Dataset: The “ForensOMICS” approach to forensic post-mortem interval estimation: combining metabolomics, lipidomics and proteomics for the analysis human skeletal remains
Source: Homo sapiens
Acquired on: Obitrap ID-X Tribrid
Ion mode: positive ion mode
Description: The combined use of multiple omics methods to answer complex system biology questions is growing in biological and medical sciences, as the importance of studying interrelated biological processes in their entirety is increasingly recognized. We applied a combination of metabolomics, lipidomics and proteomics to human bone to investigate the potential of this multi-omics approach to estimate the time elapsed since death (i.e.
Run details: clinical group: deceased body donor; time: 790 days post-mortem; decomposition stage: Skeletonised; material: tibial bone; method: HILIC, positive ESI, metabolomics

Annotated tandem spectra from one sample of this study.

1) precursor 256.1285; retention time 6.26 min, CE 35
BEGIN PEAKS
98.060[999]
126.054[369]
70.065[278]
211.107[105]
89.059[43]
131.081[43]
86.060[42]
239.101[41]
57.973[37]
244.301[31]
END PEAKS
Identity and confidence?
Likely formula C11H17N3O4 ([M+H]+, ion C11H18N3O4+). Likely class: Carboxylic acids and derivatives. Confidence 0.99.
Chance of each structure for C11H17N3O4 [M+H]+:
  NC(=O)C1COCCN1C(=O)CN1CCCC1=O (in silico) 0.05
  NC(=O)C1CC(O)CN1C(=O)C1CCCN1C=O (in silico) 0.05
  other 0.90
Peak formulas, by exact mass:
  m/z 70.065 C4H8N+
  m/z 86.060 C4H8NO+
  m/z 89.059 C4H9O2+
  m/z 98.060 C5H8NO+
  m/z 126.054 C6H8NO2+
  m/z 131.081 C5H11N2O2+
  m/z 211.107 C10H15N2O3+ loss of CH3NO
  m/z 239.101 C11H15N2O4+ loss of NH3

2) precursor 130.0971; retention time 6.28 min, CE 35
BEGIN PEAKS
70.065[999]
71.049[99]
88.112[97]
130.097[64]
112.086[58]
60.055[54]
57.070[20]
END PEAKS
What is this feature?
Likely formula C5H11N3O ([M+H]+, ion C5H12N3O+). Confidence 0.88.
Chance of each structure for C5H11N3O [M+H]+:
  4-guanidinobutanal, N=C(N)NCCCC=O 0.30
  2-hydroxypyrrolidine-1-carboximidamide, N=C(N)N1CCCC1O 0.15
  other 0.55
Peak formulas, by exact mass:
  m/z 70.065 C4H8N+ loss of CH4N2O
  m/z 71.049 C4H7O+ loss of CH5N3
  m/z 112.086 C5H10N3+ loss of H2O
  m/z 130.097 C5H12N3O+ (precursor)

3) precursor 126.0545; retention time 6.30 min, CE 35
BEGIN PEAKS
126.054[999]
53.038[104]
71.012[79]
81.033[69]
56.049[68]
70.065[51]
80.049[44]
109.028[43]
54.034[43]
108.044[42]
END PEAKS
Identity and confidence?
Ion formula C6H8NO2+; adduct and structure open. Possibly formed in the source. Confidence 1.00.
Peak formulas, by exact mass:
  m/z 53.038 C4H5+ loss of C2H3NO2
  m/z 54.034 C3H4N+ loss of C3H4O2
  m/z 56.049 C3H6N+ loss of C3H2O2
  m/z 70.065 C4H8N+ loss of C2O2
  m/z 71.012 C3H3O2+ loss of C3H5N
  m/z 80.049 C5H6N+ loss of CH2O2
  m/z 81.033 C5H5O+ loss of CH3NO
  m/z 108.044 C6H6NO+ loss of H2O
  m/z 109.028 C6H5O2+ loss of NH3
  m/z 126.054 C6H8NO2+ (precursor)

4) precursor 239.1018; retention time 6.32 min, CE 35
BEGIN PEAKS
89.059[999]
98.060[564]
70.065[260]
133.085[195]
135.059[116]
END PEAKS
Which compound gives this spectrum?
Ion formula C11H15N2O4+; adduct and structure open. Confidence 0.98.
Peak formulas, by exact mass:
  m/z 70.065 C4H8N+
  m/z 89.059 C4H9O2+
  m/z 98.060 C5H8NO+

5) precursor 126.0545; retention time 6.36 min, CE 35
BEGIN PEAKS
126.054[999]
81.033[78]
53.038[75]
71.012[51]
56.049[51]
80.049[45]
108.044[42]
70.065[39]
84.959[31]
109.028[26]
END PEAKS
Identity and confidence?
Ion formula C6H8NO2+; adduct and structure open. Confidence 1.00.
Peak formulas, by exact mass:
  m/z 53.038 C4H5+ loss of C2H3NO2
  m/z 56.049 C3H6N+ loss of C3H2O2
  m/z 70.065 C4H8N+ loss of C2O2
  m/z 71.012 C3H3O2+ loss of C3H5N
  m/z 80.049 C5H6N+ loss of CH2O2
  m/z 81.033 C5H5O+ loss of CH3NO
  m/z 108.044 C6H6NO+ loss of H2O
  m/z 109.028 C6H5O2+ loss of NH3
  m/z 126.054 C6H8NO2+ (precursor)

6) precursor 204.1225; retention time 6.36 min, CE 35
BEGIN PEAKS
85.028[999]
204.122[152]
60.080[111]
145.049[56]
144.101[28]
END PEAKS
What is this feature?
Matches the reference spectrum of Acetylcarnitine. Formula C9H17NO4, ion [M+H]+, structure CC(=O)OC(CC(=O)[O-])C[N+](C)(C)C.
Peak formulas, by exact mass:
  m/z 60.080 C3H10N+ protonated trimethylamine
  m/z 85.028 C4H5O2+ acylcarnitine marker
  m/z 144.101 C7H14NO2+ loss of C2H4O2
  m/z 145.049 C6H9O4+ loss of C3H9N
  m/z 204.122 C9H18NO4+ (precursor)

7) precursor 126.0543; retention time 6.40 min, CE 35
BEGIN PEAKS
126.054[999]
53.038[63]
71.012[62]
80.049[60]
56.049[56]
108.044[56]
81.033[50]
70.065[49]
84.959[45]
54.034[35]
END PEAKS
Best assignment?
Likely formula C6H7NO2 ([M+H]+, ion C6H8NO2+). Confidence 0.98.
Chance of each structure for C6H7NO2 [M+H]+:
  2-methyl-4H-1,4-oxazepin-5-one, CC1=CNC(=O)C=CO1 0.06
  Cc1occc(=O)c1N (in silico) 0.04
  Cc1c(N)occc1=O (in silico) 0.03
  other 0.87
Peak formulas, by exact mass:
  m/z 53.038 C4H5+ loss of C2H3NO2
  m/z 54.034 C3H4N+ loss of C3H4O2
  m/z 56.049 C3H6N+ loss of C3H2O2
  m/z 70.065 C4H8N+ loss of C2O2
  m/z 71.012 C3H3O2+ loss of C3H5N
  m/z 80.049 C5H6N+ loss of CH2O2
  m/z 81.033 C5H5O+ loss of CH3NO
  m/z 108.044 C6H6NO+ loss of H2O
  m/z 126.054 C6H8NO2+ (precursor)

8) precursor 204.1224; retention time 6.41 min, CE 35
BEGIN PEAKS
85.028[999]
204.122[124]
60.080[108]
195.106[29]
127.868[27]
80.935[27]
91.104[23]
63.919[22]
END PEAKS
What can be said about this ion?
Ion formula C9H18NO4+; adduct and structure open. Confidence 1.00.
Peak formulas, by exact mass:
  m/z 60.080 C3H10N+
  m/z 85.028 C4H5O2+
  m/z 204.122 C9H18NO4+ (precursor)

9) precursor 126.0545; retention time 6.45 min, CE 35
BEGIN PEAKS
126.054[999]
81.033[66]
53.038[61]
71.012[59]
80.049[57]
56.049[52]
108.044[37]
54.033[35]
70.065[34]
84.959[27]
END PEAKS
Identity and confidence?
Likely formula C6H7NO2 ([M+H]+, ion C6H8NO2+). Confidence 0.98.
Chance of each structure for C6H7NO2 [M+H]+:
  2-methyl-4H-1,4-oxazepin-5-one, CC1=CNC(=O)C=CO1 0.06
  Cc1occc(=O)c1N (in silico) 0.04
  Cc1c(N)occc1=O (in silico) 0.03
  other 0.87
Peak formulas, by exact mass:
  m/z 53.038 C4H5+ loss of C2H3NO2
  m/z 54.033 C3H4N+ loss of C3H4O2
  m/z 56.049 C3H6N+ loss of C3H2O2
  m/z 70.065 C4H8N+ loss of C2O2
  m/z 71.012 C3H3O2+ loss of C3H5N
  m/z 80.049 C5H6N+ loss of CH2O2
  m/z 81.033 C5H5O+ loss of CH3NO
  m/z 108.044 C6H6NO+ loss of H2O
  m/z 126.054 C6H8NO2+ (precursor)

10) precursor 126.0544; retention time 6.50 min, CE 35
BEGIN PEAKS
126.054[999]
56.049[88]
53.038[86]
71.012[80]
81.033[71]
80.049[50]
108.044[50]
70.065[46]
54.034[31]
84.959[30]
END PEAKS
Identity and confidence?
Likely formula C6H7NO2 ([M+H]+, ion C6H8NO2+). Confidence 0.98.
Chance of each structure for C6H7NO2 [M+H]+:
  2-methyl-4H-1,4-oxazepin-5-one, CC1=CNC(=O)C=CO1 0.06
  Cc1occc(=O)c1N (in silico) 0.04
  Cc1c(N)occc1=O (in silico) 0.03
  other 0.87
Peak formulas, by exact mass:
  m/z 53.038 C4H5+ loss of C2H3NO2
  m/z 54.034 C3H4N+ loss of C3H4O2
  m/z 56.049 C3H6N+ loss of C3H2O2
  m/z 70.065 C4H8N+ loss of C2O2
  m/z 71.012 C3H3O2+ loss of C3H5N
  m/z 80.049 C5H6N+ loss of CH2O2
  m/z 81.033 C5H5O+ loss of CH3NO
  m/z 108.044 C6H6NO+ loss of H2O
  m/z 126.054 C6H8NO2+ (precursor)

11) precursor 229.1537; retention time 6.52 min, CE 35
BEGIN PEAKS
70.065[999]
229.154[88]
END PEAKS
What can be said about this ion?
Ion formula C11H21N2O3+; adduct and structure open. Confidence 0.94.
Chance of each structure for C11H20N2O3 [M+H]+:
  Pro-ile, CCC(C)C(NC(=O)C1CCCN1)C(=O)O 0.15
  other 0.85
Peak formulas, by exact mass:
  m/z 70.065 C4H8N+
  m/z 229.154 C11H21N2O3+ (precursor)

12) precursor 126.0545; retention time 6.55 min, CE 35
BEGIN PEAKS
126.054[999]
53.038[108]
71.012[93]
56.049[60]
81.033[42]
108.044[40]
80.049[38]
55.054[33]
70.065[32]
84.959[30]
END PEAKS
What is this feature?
Likely formula C6H7NO2 ([M+H]+, ion C6H8NO2+). Confidence 0.98.
Chance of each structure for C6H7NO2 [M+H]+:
  2-methyl-4H-1,4-oxazepin-5-one, CC1=CNC(=O)C=CO1 0.06
  Cc1occc(=O)c1N (in silico) 0.04
  Cc1c(N)occc1=O (in silico) 0.03
  other 0.87
Peak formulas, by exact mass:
  m/z 53.038 C4H5+ loss of C2H3NO2
  m/z 55.054 C4H7+ loss of C2HNO2
  m/z 56.049 C3H6N+ loss of C3H2O2
  m/z 70.065 C4H8N+ loss of C2O2
  m/z 71.012 C3H3O2+ loss of C3H5N
  m/z 80.049 C5H6N+ loss of CH2O2
  m/z 81.033 C5H5O+ loss of CH3NO
  m/z 108.044 C6H6NO+ loss of H2O
  m/z 126.054 C6H8NO2+ (precursor)
